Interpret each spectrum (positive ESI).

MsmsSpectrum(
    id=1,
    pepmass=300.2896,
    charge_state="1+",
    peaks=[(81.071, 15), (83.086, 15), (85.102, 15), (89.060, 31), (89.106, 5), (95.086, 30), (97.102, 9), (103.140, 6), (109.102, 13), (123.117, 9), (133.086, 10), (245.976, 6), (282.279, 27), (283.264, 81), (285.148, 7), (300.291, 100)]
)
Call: Composition C18H38NO2+; not identified further. Class: Organonitrogen compounds. (p = 1.00). It comes off at 658 s.
Annotated peaks: 81.071 = C6H9+ | 83.086 = C6H11+ | 85.102 = C6H13+ | 95.086 = C7H11+ | 97.102 = C7H13+ | 109.102 = C8H13+ loss of C10H25NO2 | 123.117 = C9H15+ loss of C9H23NO2 | 283.264 = C18H35O2+ loss of NH3 | 300.291 = C18H38NO2+ (precursor)

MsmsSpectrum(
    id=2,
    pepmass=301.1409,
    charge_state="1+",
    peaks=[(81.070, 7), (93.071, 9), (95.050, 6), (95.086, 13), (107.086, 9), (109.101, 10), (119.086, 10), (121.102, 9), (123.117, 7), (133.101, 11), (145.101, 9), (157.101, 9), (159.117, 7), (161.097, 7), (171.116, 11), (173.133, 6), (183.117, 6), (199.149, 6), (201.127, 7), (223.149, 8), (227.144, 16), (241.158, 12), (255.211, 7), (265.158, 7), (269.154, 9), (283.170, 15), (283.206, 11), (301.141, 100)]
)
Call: Likely formula C16H22O4 ([M+Na]+, ion C16H22NaO4+). (p = 0.91). It comes off at 633 s.
Annotated peaks: 81.070 = C6H9+ | 93.071 = C7H9+ | 95.050 = C6H7O+ | 95.086 = C7H11+ | 107.086 = C8H11+ loss of C8H11NaO4 | 109.101 = C8H13+ loss of C8H9NaO4 | 119.086 = C9H11+ loss of C7H11NaO4 | 121.102 = C9H13+ loss of C7H9NaO4 | 123.117 = C9H15+ loss of C7H7NaO4 | 133.101 = C10H13+ loss of C6H9NaO4 | 159.117 = C12H15+ loss of C4H7NaO4 | 161.097 = C11H13O+ loss of C5H9NaO3 | 173.133 = C13H17+ loss of C3H5NaO4 | 183.117 = C14H15+ loss of C2H7NaO4 | 199.149 = C15H19+ loss of CH3NaO4 | 227.144 = C16H19O+ loss of H3NaO3 | 301.141 = C16H22NaO4+ (precursor)

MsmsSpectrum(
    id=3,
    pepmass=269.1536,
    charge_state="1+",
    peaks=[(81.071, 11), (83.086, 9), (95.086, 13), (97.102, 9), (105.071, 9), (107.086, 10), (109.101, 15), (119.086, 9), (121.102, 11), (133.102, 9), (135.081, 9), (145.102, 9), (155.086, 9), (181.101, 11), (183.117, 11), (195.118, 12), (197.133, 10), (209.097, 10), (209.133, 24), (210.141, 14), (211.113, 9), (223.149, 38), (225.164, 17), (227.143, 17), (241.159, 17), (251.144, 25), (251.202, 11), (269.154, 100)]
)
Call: Composition C18H21O2+; not identified further. (p = 1.00). It comes off at 600 s.
Annotated peaks: 81.071 = C6H9+ loss of C12H12O2 | 83.086 = C6H11+ loss of C12H10O2 | 95.086 = C7H11+ loss of C11H10O2 | 97.102 = C7H13+ loss of C11H8O2 | 105.071 = C8H9+ loss of C10H12O2 | 107.086 = C8H11+ loss of C10H10O2 | 109.101 = C8H13+ loss of C10H8O2 | 119.086 = C9H11+ loss of C9H10O2 | 121.102 = C9H13+ loss of C9H8O2 | 133.102 = C10H13+ loss of C8H8O2 | 135.081 = C9H11O+ loss of C9H10O | 155.086 = C12H11+ loss of C6H10O2 | 181.101 = C14H13+ loss of C4H8O2 | 183.117 = C14H15+ loss of C4H6O2 | 195.118 = C15H15+ loss of C3H6O2 | 197.133 = C15H17+ loss of C3H4O2 | 209.097 = C15H13O+ loss of C3H8O | 209.133 = C16H17+ loss of C2H4O2 | 210.141 = C16H18+• | 211.113 = C15H15O+ loss of C3H6O | 223.149 = C17H19+ loss of CH2O2 | 227.143 = C16H19O+ loss of C2H2O | 241.159 = C17H21O+ loss of CO | 251.144 = C18H19O+ loss of H2O | 269.154 = C18H21O2+ (precursor)

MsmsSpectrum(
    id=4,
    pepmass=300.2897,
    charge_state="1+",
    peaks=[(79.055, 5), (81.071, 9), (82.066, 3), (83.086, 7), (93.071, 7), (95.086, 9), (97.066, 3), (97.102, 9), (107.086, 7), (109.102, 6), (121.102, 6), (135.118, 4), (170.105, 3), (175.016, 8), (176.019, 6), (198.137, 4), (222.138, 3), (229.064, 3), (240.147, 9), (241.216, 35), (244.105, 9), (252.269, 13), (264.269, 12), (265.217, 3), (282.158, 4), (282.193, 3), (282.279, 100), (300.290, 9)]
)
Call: Likely formula C18H37NO2 ([M+H]+, ion C18H38NO2+). (p = 0.73). It comes off at 592 s.
Annotated peaks: 79.055 = C6H7+ | 81.071 = C6H9+ | 83.086 = C6H11+ | 93.071 = C7H9+ | 95.086 = C7H11+ | 97.102 = C7H13+ | 107.086 = C8H11+ loss of C10H27NO2 | 109.102 = C8H13+ loss of C10H25NO2 | 121.102 = C9H13+ loss of C9H25NO2 | 135.118 = C10H15+ loss of C8H23NO2 | 241.216 = C15H29O2+ loss of C3H9N | 252.269 = C17H34N+ loss of CH4O2 | 264.269 = C18H34N+ loss of 2 H2O | 282.279 = C18H36NO+ loss of H2O | 300.290 = C18H38NO2+ (precursor)

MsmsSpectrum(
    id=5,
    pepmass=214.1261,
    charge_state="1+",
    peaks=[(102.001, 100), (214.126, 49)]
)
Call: [M+H]+ of C11H19NOS: Octhilinone, CCCCCCCCn1sccc1=O. (p = 0.94). It comes off at 571 s.
Annotated peaks: 102.001 = C3H4NOS+ loss of C8H16 | 214.126 = C11H20NOS+ (precursor)
Possible structures for C11H19NOS [M+H]+ (probability): 94% Octhilinone, CCCCCCCCn1sccc1=O | 6% something else

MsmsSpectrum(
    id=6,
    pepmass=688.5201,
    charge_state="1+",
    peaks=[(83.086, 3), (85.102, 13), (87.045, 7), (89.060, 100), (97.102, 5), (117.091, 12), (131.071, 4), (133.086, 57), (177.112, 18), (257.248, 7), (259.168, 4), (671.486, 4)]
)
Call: Likely formula C34H70O12 ([M+NH4]+, ion C34H74NO12+). Class: Organooxygen compounds. (p = 0.98). It comes off at 647 s.
Annotated peaks: 85.102 = C6H13+ | 87.045 = C4H7O2+ | 89.060 = C4H9O2+ | 97.102 = C7H13+ | 117.091 = C6H13O2+ | 131.071 = C6H11O3+ | 133.086 = C6H13O3+ | 177.112 = C8H17O4+ | 257.248 = C16H33O2+
Possible structures for C34H70O12 [M+NH4]+ (probability): 46% CCCCCCCCCCCCOCCOCCOCCOCCOCCOCCOCCOCCOCCOCCOCCO | 6% CCCCCCCCCCOCC(C)OCC(C)OCCOCCOCCOCCOCCOCCOCCOCCOCCO (in silico) | 48% something else

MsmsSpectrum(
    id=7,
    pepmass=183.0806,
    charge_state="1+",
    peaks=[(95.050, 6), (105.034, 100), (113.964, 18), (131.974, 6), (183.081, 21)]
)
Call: [M+H]+ of C13H10O: Benzophenone, O=C(c1ccccc1)c1ccccc1. Class: Benzene and substituted derivatives. (p = 0.94). It comes off at 575 s.
Annotated peaks: 95.050 = C6H7O+ loss of C7H4 | 105.034 = C7H5O+ benzoyl | 183.081 = C13H11O+ (precursor)
Possible structures for C13H10O [M+H]+ (probability): 94% Benzophenone, O=C(c1ccccc1)c1ccccc1 | 6% something else

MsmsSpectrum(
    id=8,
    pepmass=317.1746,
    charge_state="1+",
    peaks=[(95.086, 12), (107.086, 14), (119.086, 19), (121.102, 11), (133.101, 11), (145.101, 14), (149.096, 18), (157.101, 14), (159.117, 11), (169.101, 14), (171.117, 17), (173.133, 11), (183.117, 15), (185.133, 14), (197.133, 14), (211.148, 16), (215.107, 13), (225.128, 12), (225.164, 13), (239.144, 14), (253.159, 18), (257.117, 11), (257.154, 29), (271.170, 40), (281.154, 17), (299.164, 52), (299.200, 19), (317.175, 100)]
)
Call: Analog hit: Psilostachyin B | C=C1C(=O)OC2C1CCC(C)=C1CCC(=O)OC12C | [M+H]+ | delta +54.0470 | +C4H6. Likely C19H24O4, observed as [M+H]+. The scaffold is a hypothesis. It comes off at 561 s.
Annotated peaks: 107.086 = C8H11+ | 119.086 = C9H11+ loss of C10H14O4 | 121.102 = C9H13+ loss of C10H12O4 | 133.101 = C10H13+ loss of C9H12O4 | 149.096 = C10H13O+ loss of C9H12O3 | 159.117 = C12H15+ loss of C7H10O4 | 169.101 = C13H13+ loss of C6H12O4 | 171.117 = C13H15+ loss of C6H10O4 | 173.133 = C13H17+ loss of C6H8O4 | 183.117 = C14H15+ loss of C5H10O4 | 185.133 = C14H17+ loss of C5H8O4 | 197.133 = C15H17+ loss of C4H8O4 | 215.107 = C14H15O2+ loss of C5H10O2 | 239.144 = C17H19O+ loss of C2H6O3 | 257.154 = C17H21O2+ loss of C2H4O2 | 271.170 = C18H23O2+ loss of CH2O2 | 299.164 = C19H23O3+ loss of H2O | 317.175 = C19H25O4+ (precursor)

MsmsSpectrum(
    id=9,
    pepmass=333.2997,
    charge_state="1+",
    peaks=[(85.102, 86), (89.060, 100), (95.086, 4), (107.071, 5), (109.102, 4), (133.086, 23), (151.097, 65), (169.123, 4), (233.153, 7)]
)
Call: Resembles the [M+H]+ spectrum of Triethylene Glycol Monododecyl Ether (CCCCCCCCCCCCOCCOCCOCCO, m/z 319.2843); the precursor differs by +CH2. So [M+H]+ of C19H40O4. Treat the relationship as a lead only. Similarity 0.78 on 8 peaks. It comes off at 649 s.
Annotated peaks: 85.102 = C6H13+ | 107.071 = C4H11O3+ | 151.097 = C6H15O4+ loss of C13H26

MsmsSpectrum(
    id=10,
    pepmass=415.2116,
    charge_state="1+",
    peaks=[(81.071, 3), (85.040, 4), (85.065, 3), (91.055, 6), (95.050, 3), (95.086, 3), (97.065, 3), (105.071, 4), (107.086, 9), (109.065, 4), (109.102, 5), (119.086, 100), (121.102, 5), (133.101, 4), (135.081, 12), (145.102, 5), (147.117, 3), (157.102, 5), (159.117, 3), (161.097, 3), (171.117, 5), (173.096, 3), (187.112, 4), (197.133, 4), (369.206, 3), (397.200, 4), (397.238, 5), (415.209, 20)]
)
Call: Composition C24H31O6+; not identified further. (p = 0.99). It comes off at 579 s.
Annotated peaks: 91.055 = C7H7+ | 105.071 = C8H9+ | 107.086 = C8H11+ | 109.102 = C8H13+ | 119.086 = C9H11+ | 121.102 = C9H13+ | 133.101 = C10H13+ | 135.081 = C9H11O+ | 171.117 = C13H15+ | 187.112 = C13H15O+ | 415.209 = C24H31O6+ (precursor)

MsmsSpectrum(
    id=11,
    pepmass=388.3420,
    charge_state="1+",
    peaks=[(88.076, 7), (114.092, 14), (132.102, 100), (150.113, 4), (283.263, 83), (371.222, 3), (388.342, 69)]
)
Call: Likely formula C22H45NO4 ([M+H]+, ion C22H46NO4+). Class: Fatty Acyls. (p = 0.98). It comes off at 618 s.
Annotated peaks: 88.076 = C4H10NO+ | 114.092 = C6H12NO+ | 132.102 = C6H14NO2+ | 150.113 = C6H16NO3+ | 388.342 = C22H46NO4+ (precursor)
Possible structures for C22H45NO4 [M+H]+ (probability): 43% 2-[bis(2-hydroxyethyl)amino]ethyl hexadecanoate, CCCCCCCCCCCCCCCC(=O)OCCN(CCO)CCO | 57% something else

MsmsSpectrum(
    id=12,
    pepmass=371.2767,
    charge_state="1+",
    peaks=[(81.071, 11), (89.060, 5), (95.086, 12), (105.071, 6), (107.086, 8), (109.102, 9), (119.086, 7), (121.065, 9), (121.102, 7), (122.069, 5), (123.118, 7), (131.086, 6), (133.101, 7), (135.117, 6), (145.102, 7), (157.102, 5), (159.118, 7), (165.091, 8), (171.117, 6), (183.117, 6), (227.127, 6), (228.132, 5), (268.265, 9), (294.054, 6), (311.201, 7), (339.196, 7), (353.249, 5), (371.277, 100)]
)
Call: Likely formula C19H40O5 ([M+Na]+, ion C19H40NaO5+). Another ion of the same compound would help confirm this. (p = 0.90). It comes off at 639 s.
Annotated peaks: 81.071 = C6H9+ | 95.086 = C7H11+ | 105.071 = C8H9+ | 107.086 = C8H11+ | 109.102 = C8H13+ | 119.086 = C9H11+ | 121.065 = C8H9O+ | 121.102 = C9H13+ | 123.118 = C9H15+ | 131.086 = C10H11+ | 133.101 = C10H13+ | 135.117 = C10H15+ | 159.118 = C12H15+ | 227.127 = C10H20NaO4+ loss of C9H20O | 371.277 = C19H40NaO5+ (precursor)

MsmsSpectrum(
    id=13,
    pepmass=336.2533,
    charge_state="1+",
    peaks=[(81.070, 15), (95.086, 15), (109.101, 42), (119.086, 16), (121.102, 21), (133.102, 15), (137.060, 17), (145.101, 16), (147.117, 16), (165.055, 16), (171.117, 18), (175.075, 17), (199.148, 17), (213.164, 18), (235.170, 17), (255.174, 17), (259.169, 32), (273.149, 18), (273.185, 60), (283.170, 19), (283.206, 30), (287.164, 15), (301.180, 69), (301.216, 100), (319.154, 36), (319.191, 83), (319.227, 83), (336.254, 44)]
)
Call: Likely formula C20H30O3 ([M+NH4]+, ion C20H34NO3+). (p = 0.94). It comes off at 583 s.
Annotated peaks: 81.070 = C6H9+ | 95.086 = C7H11+ | 109.101 = C8H13+ | 119.086 = C9H11+ | 121.102 = C9H13+ | 133.102 = C10H13+ | 137.060 = C8H9O2+ loss of C12H25NO | 147.117 = C11H15+ loss of C9H19NO3 | 165.055 = C9H9O3+ loss of C11H25N | 171.117 = C13H15+ loss of C7H19NO3 | 175.075 = C11H11O2+ loss of C9H23NO | 235.170 = C15H23O2+ loss of C5H11NO | 259.169 = C17H23O2+ loss of C3H11NO | 273.185 = C18H25O2+ loss of C2H9NO | 283.206 = C20H27O+ loss of 2 H2O + NH3 | 301.216 = C20H29O2+ loss of H2O + NH3 | 319.227 = C20H31O3+ loss of NH3 | 336.254 = C20H34NO3+ (precursor)

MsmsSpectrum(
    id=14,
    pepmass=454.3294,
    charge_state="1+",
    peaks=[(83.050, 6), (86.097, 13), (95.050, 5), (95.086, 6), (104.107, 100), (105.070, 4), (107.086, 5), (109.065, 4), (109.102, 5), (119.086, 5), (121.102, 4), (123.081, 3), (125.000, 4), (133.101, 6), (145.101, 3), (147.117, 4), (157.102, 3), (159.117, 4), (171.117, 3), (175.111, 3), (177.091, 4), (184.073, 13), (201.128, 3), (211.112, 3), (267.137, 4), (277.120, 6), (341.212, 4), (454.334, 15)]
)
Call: Likely formula C22H48NO6P ([M+H]+, ion C22H49NO6P+). (p = 0.94). It comes off at 591 s.
Annotated peaks: 83.050 = C5H7O+ | 86.097 = C5H12N+ | 95.050 = C6H7O+ | 95.086 = C7H11+ | 104.107 = C5H14NO+ | 107.086 = C8H11+ | 109.102 = C8H13+ | 119.086 = C9H11+ | 125.000 = C2H6O4P+ | 133.101 = C10H13+ | 159.117 = C12H15+ | 177.091 = C11H13O2+ | 184.073 = C5H15NO4P+ | 267.137 = C11H24O5P+ loss of C11H25NO | 454.334 = C22H49NO6P+ (precursor)

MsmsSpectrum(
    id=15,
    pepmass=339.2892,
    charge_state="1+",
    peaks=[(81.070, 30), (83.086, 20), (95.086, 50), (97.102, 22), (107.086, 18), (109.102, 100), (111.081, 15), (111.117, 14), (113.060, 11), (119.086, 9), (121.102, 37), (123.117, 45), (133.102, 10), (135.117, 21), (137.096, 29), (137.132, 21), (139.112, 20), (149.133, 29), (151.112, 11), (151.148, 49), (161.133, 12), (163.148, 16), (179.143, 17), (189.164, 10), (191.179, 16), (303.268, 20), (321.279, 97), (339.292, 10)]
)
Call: Composition C21H39O3+; not identified further. (p = 0.99). It comes off at 644 s.
Annotated peaks: 81.070 = C6H9+ | 83.086 = C6H11+ | 95.086 = C7H11+ | 97.102 = C7H13+ | 107.086 = C8H11+ | 109.102 = C8H13+ | 111.081 = C7H11O+ | 111.117 = C8H15+ | 113.060 = C6H9O2+ | 119.086 = C9H11+ | 121.102 = C9H13+ | 123.117 = C9H15+ | 133.102 = C10H13+ | 135.117 = C10H15+ | 137.096 = C9H13O+ | 137.132 = C10H17+ | 139.112 = C9H15O+ | 149.133 = C11H17+ loss of C10H22O3 | 151.112 = C10H15O+ loss of C11H24O2 | 151.148 = C11H19+ loss of C10H20O3 | 161.133 = C12H17+ loss of C9H22O3 | 163.148 = C12H19+ loss of C9H20O3 | 179.143 = C12H19O+ loss of C9H20O2 | 339.292 = C21H39O3+ (precursor)

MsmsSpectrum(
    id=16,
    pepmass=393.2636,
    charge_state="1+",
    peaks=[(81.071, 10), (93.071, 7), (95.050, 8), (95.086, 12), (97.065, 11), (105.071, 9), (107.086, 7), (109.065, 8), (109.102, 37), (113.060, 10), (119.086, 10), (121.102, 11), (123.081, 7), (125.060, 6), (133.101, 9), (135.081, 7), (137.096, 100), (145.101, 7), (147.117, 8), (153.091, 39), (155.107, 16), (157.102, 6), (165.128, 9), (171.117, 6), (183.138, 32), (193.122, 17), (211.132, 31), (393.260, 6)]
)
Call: Composition C23H37O5+; not identified further. (p = 0.99). It comes off at 610 s.
Annotated peaks: 81.071 = C6H9+ | 93.071 = C7H9+ | 95.050 = C6H7O+ | 95.086 = C7H11+ | 97.065 = C6H9O+ | 105.071 = C8H9+ | 107.086 = C8H11+ | 109.065 = C7H9O+ | 109.102 = C8H13+ | 113.060 = C6H9O2+ | 119.086 = C9H11+ | 121.102 = C9H13+ | 123.081 = C8H11O+ | 125.060 = C7H9O2+ | 133.101 = C10H13+ | 135.081 = C9H11O+ | 137.096 = C9H13O+ | 147.117 = C11H15+ | 153.091 = C9H13O2+ | 155.107 = C9H15O2+ | 165.128 = C11H17O+ | 171.117 = C13H15+ | 183.138 = C11H19O2+ | 193.122 = C12H17O2+

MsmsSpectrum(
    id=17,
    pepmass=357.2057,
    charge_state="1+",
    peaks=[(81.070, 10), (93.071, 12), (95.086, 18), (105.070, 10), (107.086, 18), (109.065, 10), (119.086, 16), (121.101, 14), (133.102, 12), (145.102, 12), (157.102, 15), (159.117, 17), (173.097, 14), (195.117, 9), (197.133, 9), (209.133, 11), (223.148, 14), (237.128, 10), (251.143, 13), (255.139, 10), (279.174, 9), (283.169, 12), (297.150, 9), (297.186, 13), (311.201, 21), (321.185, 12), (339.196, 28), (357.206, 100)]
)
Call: Ion formula probably C22H29O4+. (p = 0.82). It comes off at 588 s.
Annotated peaks: 81.070 = C6H9+ | 93.071 = C7H9+ | 95.086 = C7H11+ | 105.070 = C8H9+ | 107.086 = C8H11+ | 109.065 = C7H9O+ | 119.086 = C9H11+ | 121.101 = C9H13+ | 133.102 = C10H13+ | 159.117 = C12H15+ loss of C10H14O4 | 195.117 = C15H15+ loss of C7H14O4 | 197.133 = C15H17+ loss of C7H12O4 | 209.133 = C16H17+ loss of C6H12O4 | 223.148 = C17H19+ loss of C5H10O4 | 237.128 = C17H17O+ loss of C5H12O3 | 251.143 = C18H19O+ loss of C4H10O3 | 255.139 = C17H19O2+ loss of C5H10O2 | 279.174 = C20H23O+ loss of C2H6O3 | 283.169 = C19H23O2+ loss of C3H6O2 | 297.150 = C19H21O3+ loss of C3H8O | 297.186 = C20H25O2+ loss of C2H4O2 | 311.201 = C21H27O2+ loss of CH2O2 | 339.196 = C22H27O3+ loss of H2O | 357.206 = C22H29O4+ (precursor)

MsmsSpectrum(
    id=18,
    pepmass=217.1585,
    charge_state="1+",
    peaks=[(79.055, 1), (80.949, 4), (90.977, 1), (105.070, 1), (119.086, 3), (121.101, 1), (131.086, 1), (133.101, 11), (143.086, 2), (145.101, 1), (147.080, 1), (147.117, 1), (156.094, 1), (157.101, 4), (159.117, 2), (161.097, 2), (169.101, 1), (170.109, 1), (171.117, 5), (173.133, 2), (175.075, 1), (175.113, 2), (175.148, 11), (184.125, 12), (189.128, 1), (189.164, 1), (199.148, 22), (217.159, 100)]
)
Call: Composition C15H21O+; not identified further. (p = 1.00). It comes off at 632 s.
Annotated peaks: 105.070 = C8H9+ loss of C7H12O | 119.086 = C9H11+ loss of C6H10O | 121.101 = C9H13+ loss of C6H8O | 131.086 = C10H11+ loss of C5H10O | 133.101 = C10H13+ loss of C5H8O | 143.086 = C11H11+ loss of C4H10O | 147.080 = C10H11O+ loss of C5H10 | 147.117 = C11H15+ loss of C4H6O | 159.117 = C12H15+ loss of C3H6O | 161.097 = C11H13O+ loss of C4H8 | 169.101 = C13H13+ loss of C2H8O | 171.117 = C13H15+ loss of C2H6O | 173.133 = C13H17+ loss of C2H4O | 175.113 = C12H15O+ loss of C3H6 | 175.148 = C13H19+ loss of C2H2O | 184.125 = C14H16+• | 199.148 = C15H19+ loss of H2O | 217.159 = C15H21O+ (precursor)

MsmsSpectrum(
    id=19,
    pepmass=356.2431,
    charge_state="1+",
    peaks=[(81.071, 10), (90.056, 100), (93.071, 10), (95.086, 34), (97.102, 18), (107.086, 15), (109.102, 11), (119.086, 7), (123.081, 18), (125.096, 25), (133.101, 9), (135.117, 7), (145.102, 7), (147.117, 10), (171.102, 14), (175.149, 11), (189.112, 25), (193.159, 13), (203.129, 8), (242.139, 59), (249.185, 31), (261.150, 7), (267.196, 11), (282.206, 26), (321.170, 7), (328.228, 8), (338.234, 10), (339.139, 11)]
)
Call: Likely formula C19H33NO5 ([M+H]+, ion C19H34NO5+). Class: Carboxylic acids and derivatives. (p = 0.89). It comes off at 560 s.
Annotated peaks: 81.071 = C6H9+ | 90.056 = C3H8NO2+ | 93.071 = C7H9+ | 95.086 = C7H11+ | 97.102 = C7H13+ | 107.086 = C8H11+ | 109.102 = C8H13+ | 119.086 = C9H11+ | 123.081 = C8H11O+ | 125.096 = C8H13O+ | 133.101 = C10H13+ | 135.117 = C10H15+ | 147.117 = C11H15+ | 171.102 = C9H15O3+ loss of C10H19NO2 | 175.149 = C13H19+ loss of C6H15NO5 | 189.112 = C9H17O4+ loss of C10H17NO | 193.159 = C13H21O+ loss of C6H13NO4 | 203.129 = C10H19O4+ loss of C9H15NO | 242.139 = C12H20NO4+ loss of C7H14O | 261.150 = C16H21O3+ loss of C3H13NO2 | 267.196 = C16H27O3+ loss of C3H7NO2 | 338.234 = C19H32NO4+ loss of H2O

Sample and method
Source given for the study: environmental samples
Instrument: Q Exactive
Preparation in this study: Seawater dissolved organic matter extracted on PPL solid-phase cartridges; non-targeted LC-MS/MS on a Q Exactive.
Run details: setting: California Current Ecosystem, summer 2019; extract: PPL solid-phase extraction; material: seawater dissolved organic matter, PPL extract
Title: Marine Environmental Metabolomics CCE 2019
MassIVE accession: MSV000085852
